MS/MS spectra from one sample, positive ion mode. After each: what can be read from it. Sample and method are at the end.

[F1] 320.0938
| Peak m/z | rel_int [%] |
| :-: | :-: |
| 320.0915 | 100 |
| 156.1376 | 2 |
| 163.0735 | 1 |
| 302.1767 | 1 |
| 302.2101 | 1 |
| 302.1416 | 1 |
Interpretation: Unassigned. RT = 7.0 min

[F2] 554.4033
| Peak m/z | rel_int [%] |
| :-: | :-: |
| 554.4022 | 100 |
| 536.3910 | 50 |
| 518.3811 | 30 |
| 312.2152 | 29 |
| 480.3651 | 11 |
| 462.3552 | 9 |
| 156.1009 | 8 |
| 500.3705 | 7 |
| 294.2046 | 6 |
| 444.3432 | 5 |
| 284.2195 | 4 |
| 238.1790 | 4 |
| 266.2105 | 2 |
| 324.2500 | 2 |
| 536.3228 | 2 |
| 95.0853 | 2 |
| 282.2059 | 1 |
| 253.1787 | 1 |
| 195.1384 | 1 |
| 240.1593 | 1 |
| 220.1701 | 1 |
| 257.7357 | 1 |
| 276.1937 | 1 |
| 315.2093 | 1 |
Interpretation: Ion C31H56NO7+, likely [M+H]+ of C31H55NO7; structure open. (p = 0.72). RT = 7.2 min.
Annotated peaks: 156.1009 = C8H14NO2+; 238.1790 = C14H24NO2+; 266.2105 = C16H28NO2+; 284.2195 = C16H30NO3+; 294.2046 = C17H28NO3+; 312.2152 = C17H30NO4+; 324.2500 = C19H34NO3+; 444.3432 = C28H46NO3+ loss of C3H10O4; 462.3552 = C28H48NO4+ loss of C3H8O3; 480.3651 = C28H50NO5+ loss of C3H6O2; 500.3705 = C31H50NO4+ loss of 3 H2O; 518.3811 = C31H52NO5+ loss of 2 H2O; 536.3910 = C31H54NO6+ loss of H2O; 554.4022 = C31H56NO7+ precursor

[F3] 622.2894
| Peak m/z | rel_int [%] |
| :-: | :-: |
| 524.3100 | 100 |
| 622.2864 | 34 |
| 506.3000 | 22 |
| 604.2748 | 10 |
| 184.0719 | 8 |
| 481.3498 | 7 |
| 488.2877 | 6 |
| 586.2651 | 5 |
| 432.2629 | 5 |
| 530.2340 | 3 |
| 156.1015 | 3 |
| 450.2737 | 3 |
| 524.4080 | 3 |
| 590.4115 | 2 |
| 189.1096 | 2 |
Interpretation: Unassigned. RT = 9.3 min

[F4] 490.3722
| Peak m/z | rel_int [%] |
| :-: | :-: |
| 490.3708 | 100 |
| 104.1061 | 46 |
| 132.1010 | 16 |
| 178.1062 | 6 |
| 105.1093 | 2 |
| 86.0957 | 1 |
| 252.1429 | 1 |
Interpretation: Composition C26H52NO7+; not identified further. (p = 0.99). RT = 9.0 min.
Annotated peaks: 104.1061 = C5H14NO+; 132.1010 = C6H14NO2+; 178.1062 = C7H16NO4+; 490.3708 = C26H52NO7+ precursor

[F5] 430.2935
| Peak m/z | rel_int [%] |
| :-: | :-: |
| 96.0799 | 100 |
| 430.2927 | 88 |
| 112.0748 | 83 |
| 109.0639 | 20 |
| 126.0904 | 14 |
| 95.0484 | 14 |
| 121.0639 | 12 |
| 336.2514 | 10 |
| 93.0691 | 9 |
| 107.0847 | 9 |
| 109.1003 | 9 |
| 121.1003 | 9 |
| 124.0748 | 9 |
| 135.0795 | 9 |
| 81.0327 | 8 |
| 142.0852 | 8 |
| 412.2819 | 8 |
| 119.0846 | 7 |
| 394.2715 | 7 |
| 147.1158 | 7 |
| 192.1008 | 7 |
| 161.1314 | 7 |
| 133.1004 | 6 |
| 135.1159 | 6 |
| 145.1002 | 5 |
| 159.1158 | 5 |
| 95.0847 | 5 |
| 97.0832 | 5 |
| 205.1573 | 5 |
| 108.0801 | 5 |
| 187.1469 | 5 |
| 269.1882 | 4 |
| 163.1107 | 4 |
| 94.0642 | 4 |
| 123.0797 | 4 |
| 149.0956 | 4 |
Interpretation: Composition C26H40NO4+; not identified further. (p = 1.00). RT = 6.9 min.
Annotated peaks: 81.0327 = C5H5O+; 93.0691 = C7H9+; 94.0642 = C6H8N+; 95.0484 = C6H7O+; 95.0847 = C7H11+; 96.0799 = C6H10N+; 107.0847 = C8H11+; 108.0801 = C7H10N+; 109.0639 = C7H9O+; 109.1003 = C8H13+; 112.0748 = C6H10NO+; 119.0846 = C9H11+; 121.0639 = C8H9O+; 121.1003 = C9H13+; 123.0797 = C8H11O+; 124.0748 = C7H10NO+; 126.0904 = C7H12NO+; 133.1004 = C10H13+; 135.0795 = C9H11O+; 135.1159 = C10H15+; 142.0852 = C7H12NO2+; 145.1002 = C11H13+; 147.1158 = C11H15+; 159.1158 = C12H15+; 161.1314 = C12H17+; 163.1107 = C11H15O+; 187.1469 = C14H19+; 192.1008 = C11H14NO2+; 205.1573 = C14H21O+; 269.1882 = C19H25O+ loss of C7H15NO3; 336.2514 = C20H34NO3+ loss of C6H6O; 394.2715 = C26H36NO2+ loss of 2 H2O; 412.2819 = C26H38NO3+ loss of H2O; 430.2927 = C26H40NO4+ precursor

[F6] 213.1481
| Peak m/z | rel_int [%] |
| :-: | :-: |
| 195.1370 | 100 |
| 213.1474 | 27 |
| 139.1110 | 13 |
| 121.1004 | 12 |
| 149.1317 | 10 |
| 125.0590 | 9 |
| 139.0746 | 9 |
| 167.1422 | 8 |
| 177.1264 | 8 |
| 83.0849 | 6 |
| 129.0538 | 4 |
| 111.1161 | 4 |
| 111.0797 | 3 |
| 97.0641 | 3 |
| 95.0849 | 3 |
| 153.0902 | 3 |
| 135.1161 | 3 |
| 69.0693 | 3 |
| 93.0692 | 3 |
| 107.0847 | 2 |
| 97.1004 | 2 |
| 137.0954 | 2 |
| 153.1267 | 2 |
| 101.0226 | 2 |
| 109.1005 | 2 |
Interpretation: Ion C12H21O3+, likely [M+H]+ of C12H20O3; structure open. (p = 0.93). RT = 7.5 min.
Ranked candidates for C12H20O3 [M+H]+: 0.07 oxacyclotridecane-2,5-dione, O=C1CCCCCCCCOC(=O)CC1; 0.93 not listed
Annotated peaks: 83.0849 = C6H11+ loss of C6H10O3; 121.1004 = C9H13+ loss of C3H8O3; 125.0590 = C7H9O2+ loss of C5H12O; 139.0746 = C8H11O2+ loss of C4H10O; 139.1110 = C9H15O+ loss of C3H6O2; 149.1317 = C11H17+ loss of CH2O2 + H2O; 167.1422 = C11H19O+ loss of CH2O2; 177.1264 = C12H17O+ loss of 2 H2O; 195.1370 = C12H19O2+ loss of H2O; 213.1474 = C12H21O3+ precursor

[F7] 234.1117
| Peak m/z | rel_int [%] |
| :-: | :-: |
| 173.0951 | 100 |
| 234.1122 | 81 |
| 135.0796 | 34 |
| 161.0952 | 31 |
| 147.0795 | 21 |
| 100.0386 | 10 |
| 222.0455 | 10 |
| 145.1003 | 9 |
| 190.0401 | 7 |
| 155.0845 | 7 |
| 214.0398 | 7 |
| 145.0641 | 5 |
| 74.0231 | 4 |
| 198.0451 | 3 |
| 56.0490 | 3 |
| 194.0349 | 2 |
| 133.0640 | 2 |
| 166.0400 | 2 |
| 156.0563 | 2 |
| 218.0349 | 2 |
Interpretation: Composition C13H16NO3+; not identified further. Likely class: Phenol ethers. (p = 1.00). RT = 7.0 min.
Annotated peaks: 74.0231 = C2H4NO2+ loss of C11H12O; 100.0386 = C4H6NO2+ loss of C9H10O; 135.0796 = C9H11O+ loss of C4H5NO2; 145.0641 = C10H9O+ loss of C3H7NO2; 145.1003 = C11H13+ loss of C2H3NO3; 147.0795 = C10H11O+ loss of C3H5NO2; 155.0845 = C12H11+ loss of CH5NO3; 161.0952 = C11H13O+ loss of C2H3NO2; 173.0951 = C12H13O+ loss of CH3NO2; 234.1122 = C13H16NO3+ precursor

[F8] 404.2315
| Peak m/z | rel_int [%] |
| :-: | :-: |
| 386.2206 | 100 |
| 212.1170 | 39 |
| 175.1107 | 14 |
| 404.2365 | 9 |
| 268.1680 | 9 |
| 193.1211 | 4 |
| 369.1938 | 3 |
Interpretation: Ion C25H30N3O2+, likely [M+H]+ of C25H29N3O2; structure open. Likely class: Benzene and substituted derivatives. (p = 0.95). RT = 7.0 min.
Annotated peaks: 175.1107 = C12H15O+; 212.1170 = C13H14N3+ loss of C12H16O2; 268.1680 = C18H22NO+ loss of C7H8N2O; 386.2206 = C25H28N3O+ loss of H2O

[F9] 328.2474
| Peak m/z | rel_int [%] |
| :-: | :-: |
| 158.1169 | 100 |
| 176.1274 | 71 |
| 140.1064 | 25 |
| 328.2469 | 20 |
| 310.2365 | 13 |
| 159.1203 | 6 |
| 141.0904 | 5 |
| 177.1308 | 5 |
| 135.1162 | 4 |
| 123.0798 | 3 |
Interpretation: C18H33NO4, [M+H]+, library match (level 2). SMILES CC(C)CC1NC(=O)CCCCCCCC(C)OC(=O)CC1O. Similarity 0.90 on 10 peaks. RT = 7.9 min.
Annotated peaks: 123.0798 = C8H11O+; 135.1162 = C10H15+ loss of C8H19NO4; 140.1064 = C8H14NO+ loss of C10H20O3; 158.1169 = C8H16NO2+ loss of C10H18O2; 176.1274 = C8H18NO3+ loss of C10H16O; 310.2365 = C18H32NO3+ loss of H2O; 328.2469 = C18H34NO4+ precursor

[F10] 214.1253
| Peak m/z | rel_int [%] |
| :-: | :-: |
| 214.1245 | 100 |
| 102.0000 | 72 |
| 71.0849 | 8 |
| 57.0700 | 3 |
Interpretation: [M+H]+ of C11H19NOS: Octhilinone, CCCCCCCCn1sccc1=O. (p = 0.97). RT = 8.3 min.
Ranked candidates for C11H19NOS [M+H]+: 0.97 Octhilinone, CCCCCCCCn1sccc1=O; 0.03 not listed
Annotated peaks: 71.0849 = C5H11+ loss of C6H9NOS; 102.0000 = C3H4NOS+ loss of C8H16; 214.1245 = C11H20NOS+ precursor

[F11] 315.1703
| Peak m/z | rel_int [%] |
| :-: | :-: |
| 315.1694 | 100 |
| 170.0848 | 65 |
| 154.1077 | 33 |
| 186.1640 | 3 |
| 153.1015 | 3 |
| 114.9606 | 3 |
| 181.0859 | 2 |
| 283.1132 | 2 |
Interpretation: Unassigned. RT = 9.3 min

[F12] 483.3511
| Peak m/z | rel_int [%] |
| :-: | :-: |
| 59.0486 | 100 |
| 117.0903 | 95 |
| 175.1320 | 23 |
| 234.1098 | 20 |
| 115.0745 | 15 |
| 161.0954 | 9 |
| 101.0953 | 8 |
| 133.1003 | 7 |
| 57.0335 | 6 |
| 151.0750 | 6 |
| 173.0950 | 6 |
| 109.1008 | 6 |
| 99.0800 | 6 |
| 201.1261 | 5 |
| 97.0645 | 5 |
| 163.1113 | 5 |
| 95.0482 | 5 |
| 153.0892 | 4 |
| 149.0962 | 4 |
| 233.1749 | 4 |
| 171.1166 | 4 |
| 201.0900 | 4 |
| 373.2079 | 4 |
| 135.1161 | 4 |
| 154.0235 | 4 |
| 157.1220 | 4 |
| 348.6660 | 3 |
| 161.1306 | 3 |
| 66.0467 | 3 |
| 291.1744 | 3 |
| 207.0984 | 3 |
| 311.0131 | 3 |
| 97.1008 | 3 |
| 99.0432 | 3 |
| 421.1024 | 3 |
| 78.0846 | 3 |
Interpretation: Tentative: PPG (8) (C24H50O9, [M+H]+), CC(O)COC(C)COC(C)COC(C)COC(C)COC(C)COC(C)COC(C)CO, or a close isomer. Class: Organooxygen compounds. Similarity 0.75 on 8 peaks. RT = 7.2 min.
Annotated peaks: 57.0335 = C3H5O+; 59.0486 = C3H7O+; 99.0800 = C6H11O+; 101.0953 = C6H13O+; 115.0745 = C6H11O2+; 117.0903 = C6H13O2+; 175.1320 = C9H19O3+

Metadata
Source given for the study: environmental samples
Acquired on: LTQ Orbitrap Elite
Material: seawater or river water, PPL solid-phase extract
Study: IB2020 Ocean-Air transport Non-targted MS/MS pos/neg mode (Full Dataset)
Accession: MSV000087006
